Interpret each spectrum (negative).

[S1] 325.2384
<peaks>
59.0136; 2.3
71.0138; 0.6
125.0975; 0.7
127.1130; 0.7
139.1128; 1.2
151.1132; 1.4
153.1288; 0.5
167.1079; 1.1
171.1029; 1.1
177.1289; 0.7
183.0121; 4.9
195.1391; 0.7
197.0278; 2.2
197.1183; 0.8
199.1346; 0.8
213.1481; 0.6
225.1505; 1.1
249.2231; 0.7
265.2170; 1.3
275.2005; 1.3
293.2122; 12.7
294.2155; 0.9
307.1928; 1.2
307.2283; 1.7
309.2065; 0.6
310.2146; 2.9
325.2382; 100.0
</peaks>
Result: Peaks explained: 293.2122 C18H29O3-, 59.0136 C2H3O2-. Composition C19H33O4-; not identified further. Collision energy 27.5.

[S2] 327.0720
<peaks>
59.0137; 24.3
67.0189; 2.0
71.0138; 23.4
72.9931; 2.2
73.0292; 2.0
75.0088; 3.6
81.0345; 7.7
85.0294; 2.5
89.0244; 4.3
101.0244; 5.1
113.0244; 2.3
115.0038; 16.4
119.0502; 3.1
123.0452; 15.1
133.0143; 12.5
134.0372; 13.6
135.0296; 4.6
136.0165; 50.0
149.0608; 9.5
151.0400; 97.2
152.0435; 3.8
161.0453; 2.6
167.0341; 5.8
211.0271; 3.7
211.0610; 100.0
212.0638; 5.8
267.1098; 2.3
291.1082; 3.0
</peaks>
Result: Assigned ions: 211.0610 C10H11O5-, 151.0400 C8H7O3-. Likely formula C14H16O9 ([M-H]-, ion C14H15O9-). Collision energy 27.5.

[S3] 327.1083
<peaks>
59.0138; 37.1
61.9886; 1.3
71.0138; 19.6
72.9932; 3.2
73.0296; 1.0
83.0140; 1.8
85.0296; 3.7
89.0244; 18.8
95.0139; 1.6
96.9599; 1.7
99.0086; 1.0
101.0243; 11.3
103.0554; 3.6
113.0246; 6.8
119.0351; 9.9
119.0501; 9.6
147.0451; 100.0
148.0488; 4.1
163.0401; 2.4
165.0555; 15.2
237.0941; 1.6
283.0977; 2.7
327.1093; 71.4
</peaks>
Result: Fragment formulas: 147.0451 C9H7O2-, 59.0138 C2H3O2-. Likely formula C15H20O8 ([M-H]-, ion C15H19O8-). Collision energy 27.5.
Structure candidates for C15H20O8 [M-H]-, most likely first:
- 0.22 O=C(O)C(Cc1ccccc1)OC1OC(CO)C(O)C(O)C1O (in silico)
- 0.78 other

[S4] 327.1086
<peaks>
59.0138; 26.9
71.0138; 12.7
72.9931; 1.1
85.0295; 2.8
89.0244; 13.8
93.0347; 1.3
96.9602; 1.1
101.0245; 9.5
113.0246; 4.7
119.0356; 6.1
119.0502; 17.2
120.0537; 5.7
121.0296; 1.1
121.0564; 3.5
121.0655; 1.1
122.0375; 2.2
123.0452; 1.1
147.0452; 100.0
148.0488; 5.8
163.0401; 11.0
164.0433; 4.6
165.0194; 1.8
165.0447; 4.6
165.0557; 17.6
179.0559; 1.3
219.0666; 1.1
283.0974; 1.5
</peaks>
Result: Main product ions: 165.0557 C9H9O3-, 147.0452 C9H7O2-, 119.0502 C8H7O-, 89.0244 C3H5O3-, 71.0138 C3H3O2-, 59.0138 C2H3O2-. Likely formula C15H20O8 ([M-H]-, ion C15H19O8-). Collision energy 27.5.
Structure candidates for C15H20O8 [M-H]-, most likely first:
- 0.22 O=C(O)C(Cc1ccccc1)OC1OC(CO)C(O)C(O)C1O (in silico)
- 0.78 other

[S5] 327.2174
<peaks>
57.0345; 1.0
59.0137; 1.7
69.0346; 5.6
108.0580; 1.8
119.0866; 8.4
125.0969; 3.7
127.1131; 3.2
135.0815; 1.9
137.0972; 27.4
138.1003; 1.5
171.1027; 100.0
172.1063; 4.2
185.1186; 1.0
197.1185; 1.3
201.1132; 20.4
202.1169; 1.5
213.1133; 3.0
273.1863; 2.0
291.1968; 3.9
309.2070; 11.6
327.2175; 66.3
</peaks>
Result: Main product ions: 309.2070 C18H29O4-, 201.1132 C10H17O4-, 171.1027 C9H15O3-, 137.0972 C9H13O-, 119.0866 C9H11-, 69.0346 C4H5O-. C18H32O5, seen as [M-H]-: FA 18:2;O3. Class: fatty acid. Collision energy 27.5.

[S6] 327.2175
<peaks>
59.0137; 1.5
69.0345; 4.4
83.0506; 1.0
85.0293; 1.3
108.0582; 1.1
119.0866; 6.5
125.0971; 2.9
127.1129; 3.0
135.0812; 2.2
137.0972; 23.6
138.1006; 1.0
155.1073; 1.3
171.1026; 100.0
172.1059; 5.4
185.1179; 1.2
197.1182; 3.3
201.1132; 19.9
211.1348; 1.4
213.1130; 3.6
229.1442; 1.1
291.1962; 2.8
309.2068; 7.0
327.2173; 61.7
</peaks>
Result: Main product ions: 213.1130 C11H17O4-, 201.1132 C10H17O4-, 171.1026 C9H15O3-, 137.0972 C9H13O-, 119.0866 C9H11-, 69.0345 C4H5O-. C18H32O5, seen as [M-H]-: FA 18:2;O3. Class: fatty acid. Collision energy 27.5.

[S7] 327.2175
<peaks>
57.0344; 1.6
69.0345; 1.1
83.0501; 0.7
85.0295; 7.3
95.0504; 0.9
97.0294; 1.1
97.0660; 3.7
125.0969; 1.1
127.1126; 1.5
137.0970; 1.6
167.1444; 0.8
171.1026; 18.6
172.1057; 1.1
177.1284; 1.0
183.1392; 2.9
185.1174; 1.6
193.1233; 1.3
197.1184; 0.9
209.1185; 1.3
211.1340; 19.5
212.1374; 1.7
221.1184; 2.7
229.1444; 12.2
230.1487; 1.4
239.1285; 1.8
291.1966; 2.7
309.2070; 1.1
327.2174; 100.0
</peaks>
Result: Assigned ions: 229.1444 C12H21O4-, 211.1340 C12H19O3-, 183.1392 C11H19O2-, 171.1026 C9H15O3-, 97.0660 C6H9O-, 85.0295 C4H5O2-. FA 18:2;O3, C18H32O5, [M-H]- (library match). Class: fatty acid. Collision energy 27.5.

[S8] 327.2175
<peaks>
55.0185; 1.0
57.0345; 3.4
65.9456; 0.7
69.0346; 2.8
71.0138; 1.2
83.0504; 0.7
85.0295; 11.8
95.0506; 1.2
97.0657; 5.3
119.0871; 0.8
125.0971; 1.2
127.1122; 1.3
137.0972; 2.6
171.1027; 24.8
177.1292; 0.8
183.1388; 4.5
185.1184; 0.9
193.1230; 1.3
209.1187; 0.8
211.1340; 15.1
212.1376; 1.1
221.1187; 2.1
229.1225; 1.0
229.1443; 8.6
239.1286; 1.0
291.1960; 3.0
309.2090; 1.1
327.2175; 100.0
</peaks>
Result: Fragments: 211.1340 C12H19O3-, 171.1027 C9H15O3-. Lipid FA 18:2;O3 (C18H32O5, [M-H]-), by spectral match. Compound class: fatty acid. Collision energy 27.5.

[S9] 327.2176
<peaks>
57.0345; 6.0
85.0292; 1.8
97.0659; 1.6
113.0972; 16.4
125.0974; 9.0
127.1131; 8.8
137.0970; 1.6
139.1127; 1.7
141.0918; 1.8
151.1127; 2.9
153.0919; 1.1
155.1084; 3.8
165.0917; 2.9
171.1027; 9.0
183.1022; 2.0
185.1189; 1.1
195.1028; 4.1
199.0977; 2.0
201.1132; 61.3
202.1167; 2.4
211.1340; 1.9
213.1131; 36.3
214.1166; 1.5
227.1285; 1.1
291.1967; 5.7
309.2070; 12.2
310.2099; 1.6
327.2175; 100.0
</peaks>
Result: Assigned ions: 213.1131 C11H17O4-, 201.1132 C10H17O4-, 113.0972 C7H13O-. Composition C18H31O5-; not identified further. Likely class: Fatty Acyls. Collision energy 27.5.

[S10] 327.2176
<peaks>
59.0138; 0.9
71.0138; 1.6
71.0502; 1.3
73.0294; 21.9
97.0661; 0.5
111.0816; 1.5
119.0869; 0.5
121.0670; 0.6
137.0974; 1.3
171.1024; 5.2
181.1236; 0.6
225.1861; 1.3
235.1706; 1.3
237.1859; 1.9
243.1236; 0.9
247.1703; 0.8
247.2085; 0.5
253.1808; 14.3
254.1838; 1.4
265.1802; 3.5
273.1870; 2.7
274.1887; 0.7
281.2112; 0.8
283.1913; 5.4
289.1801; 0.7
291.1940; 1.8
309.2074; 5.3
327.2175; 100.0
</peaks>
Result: Assigned ions: 253.1808 C15H25O3-, 73.0294 C3H5O2-. Composition C18H31O5-; not identified further. Collision energy 27.5.

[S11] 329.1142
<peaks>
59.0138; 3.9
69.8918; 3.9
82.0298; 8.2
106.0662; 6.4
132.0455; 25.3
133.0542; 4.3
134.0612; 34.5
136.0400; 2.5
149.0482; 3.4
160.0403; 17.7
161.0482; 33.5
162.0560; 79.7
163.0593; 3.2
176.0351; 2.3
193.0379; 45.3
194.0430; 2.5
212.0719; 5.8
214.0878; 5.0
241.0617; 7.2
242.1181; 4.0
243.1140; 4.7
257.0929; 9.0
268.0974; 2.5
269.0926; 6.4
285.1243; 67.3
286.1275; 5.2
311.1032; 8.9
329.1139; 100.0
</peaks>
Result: Fragments: 162.0560 C9H8NO2-, 134.0612 C8H8NO-, 132.0455 C8H6NO-. Likely formula C17H18N2O5 ([M-H]-, ion C17H17N2O5-). Collision energy 27.5.

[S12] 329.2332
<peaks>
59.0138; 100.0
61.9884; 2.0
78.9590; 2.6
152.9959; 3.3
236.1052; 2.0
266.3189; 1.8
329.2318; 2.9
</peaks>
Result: Composition C18H33O5-; not identified further. Collision energy 27.5.

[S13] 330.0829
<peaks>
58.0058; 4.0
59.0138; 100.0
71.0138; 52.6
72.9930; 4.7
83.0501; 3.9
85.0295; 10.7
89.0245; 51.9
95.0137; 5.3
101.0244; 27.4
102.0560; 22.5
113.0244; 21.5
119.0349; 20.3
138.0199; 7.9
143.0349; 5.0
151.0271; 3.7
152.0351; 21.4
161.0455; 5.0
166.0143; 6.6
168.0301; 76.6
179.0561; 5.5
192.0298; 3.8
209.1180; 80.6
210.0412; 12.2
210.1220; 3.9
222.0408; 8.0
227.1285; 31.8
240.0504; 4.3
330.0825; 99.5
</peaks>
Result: Fragments: 168.0301 C7H6NO4-, 102.0560 C4H8NO2-, 101.0244 C4H5O3-, 89.0245 C3H5O3-, 71.0138 C3H3O2-, 59.0138 C2H3O2-. Likely formula C13H17NO9 ([M-H]-, ion C13H16NO9-). Collision energy 27.5.
Structure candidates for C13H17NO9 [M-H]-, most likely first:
- 0.15 O=[N+]([O-])c1ccc(O)c(COC2OC(CO)C(O)C(O)C2O)c1 (in silico)
- 0.85 other

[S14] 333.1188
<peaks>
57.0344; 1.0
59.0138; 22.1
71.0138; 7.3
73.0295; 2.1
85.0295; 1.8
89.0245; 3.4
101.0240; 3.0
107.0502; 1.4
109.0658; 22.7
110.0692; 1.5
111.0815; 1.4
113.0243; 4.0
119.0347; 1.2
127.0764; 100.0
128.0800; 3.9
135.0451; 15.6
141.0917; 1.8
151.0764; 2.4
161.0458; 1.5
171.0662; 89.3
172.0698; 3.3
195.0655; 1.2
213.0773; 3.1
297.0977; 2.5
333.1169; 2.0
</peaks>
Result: Fragment formulas: 171.0662 C8H11O4-, 127.0764 C7H11O2-. Likely formula C14H22O9 ([M-H]-, ion C14H21O9-). Collision energy 27.5.

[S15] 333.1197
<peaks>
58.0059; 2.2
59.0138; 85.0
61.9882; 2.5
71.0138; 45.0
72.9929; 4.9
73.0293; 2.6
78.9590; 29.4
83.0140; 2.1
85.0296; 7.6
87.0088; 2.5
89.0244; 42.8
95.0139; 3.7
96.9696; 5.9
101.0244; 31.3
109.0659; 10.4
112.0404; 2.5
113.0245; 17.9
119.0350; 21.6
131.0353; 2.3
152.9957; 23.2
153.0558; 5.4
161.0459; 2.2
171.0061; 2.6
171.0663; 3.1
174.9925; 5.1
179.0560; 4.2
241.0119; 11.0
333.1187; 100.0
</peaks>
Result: Fragment formulas: 89.0244 C3H5O3-, 71.0138 C3H3O2-, 59.0138 C2H3O2-. Likely formula C14H22O9 ([M-H]-, ion C14H21O9-). Collision energy 27.5.

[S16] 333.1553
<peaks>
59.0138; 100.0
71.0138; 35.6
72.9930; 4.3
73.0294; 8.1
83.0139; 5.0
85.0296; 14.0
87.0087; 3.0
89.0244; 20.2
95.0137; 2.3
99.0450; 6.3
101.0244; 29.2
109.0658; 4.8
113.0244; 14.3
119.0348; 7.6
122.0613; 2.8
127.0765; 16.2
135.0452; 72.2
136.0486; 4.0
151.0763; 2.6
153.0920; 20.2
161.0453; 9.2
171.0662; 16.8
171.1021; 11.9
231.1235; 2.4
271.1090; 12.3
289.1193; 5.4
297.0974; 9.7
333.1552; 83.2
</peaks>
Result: Fragments: 135.0452 C8H7O2-, 59.0138 C2H3O2-. Likely formula C15H26O8 ([M-H]-, ion C15H25O8-). Collision energy 27.5.

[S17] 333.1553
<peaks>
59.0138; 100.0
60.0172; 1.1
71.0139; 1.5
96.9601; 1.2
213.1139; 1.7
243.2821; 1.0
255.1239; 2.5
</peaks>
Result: Ion formula probably C15H25O8-. Collision energy 27.5.

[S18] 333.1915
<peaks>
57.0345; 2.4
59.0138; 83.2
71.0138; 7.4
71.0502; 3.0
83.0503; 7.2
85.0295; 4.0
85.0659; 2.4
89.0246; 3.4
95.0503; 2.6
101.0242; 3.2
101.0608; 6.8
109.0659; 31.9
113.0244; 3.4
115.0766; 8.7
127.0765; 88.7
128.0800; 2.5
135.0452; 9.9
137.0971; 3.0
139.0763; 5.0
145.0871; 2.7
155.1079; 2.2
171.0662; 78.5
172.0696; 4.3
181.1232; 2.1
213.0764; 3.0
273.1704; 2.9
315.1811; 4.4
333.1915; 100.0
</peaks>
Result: Likely formula C16H30O7 ([M-H]-, ion C16H29O7-). Collision energy 27.5.

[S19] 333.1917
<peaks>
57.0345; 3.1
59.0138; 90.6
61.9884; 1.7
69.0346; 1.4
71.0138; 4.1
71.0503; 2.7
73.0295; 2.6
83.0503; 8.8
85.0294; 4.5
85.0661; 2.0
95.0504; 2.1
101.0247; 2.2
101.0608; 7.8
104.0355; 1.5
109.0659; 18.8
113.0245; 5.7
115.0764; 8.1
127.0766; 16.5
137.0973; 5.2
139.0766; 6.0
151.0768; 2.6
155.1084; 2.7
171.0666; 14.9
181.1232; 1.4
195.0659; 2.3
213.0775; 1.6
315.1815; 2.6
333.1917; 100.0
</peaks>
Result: Fragment formulas: 171.0666 C8H11O4-, 127.0766 C7H11O2-, 115.0764 C6H11O2-, 109.0659 C7H9O-, 83.0503 C5H7O-, 59.0138 C2H3O2-. Likely formula C16H30O7 ([M-H]-, ion C16H29O7-). Collision energy 27.5.

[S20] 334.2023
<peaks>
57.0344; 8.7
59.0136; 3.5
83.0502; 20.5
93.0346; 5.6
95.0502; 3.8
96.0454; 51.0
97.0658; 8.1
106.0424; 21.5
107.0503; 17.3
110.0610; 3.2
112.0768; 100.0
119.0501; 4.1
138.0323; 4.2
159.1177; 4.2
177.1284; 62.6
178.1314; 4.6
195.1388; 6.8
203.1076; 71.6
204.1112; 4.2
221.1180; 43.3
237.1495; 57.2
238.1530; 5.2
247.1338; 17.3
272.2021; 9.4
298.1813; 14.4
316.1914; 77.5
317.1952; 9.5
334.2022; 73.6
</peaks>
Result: Peaks explained: 237.1495 C14H21O3-, 203.1076 C13H15O2-, 177.1284 C12H17O-, 112.0768 C6H10NO-, 96.0454 C5H6NO-, 83.0502 C5H7O-. Likely formula C19H29NO4 ([M-H]-, ion C19H28NO4-). Collision energy 27.5.

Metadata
Organism listed for the study: Boehmeria nivea
Acquired on: Q Exactive
Study: Reference metabolome of Boehmeria nivea, several tissues, redundant spectra removed
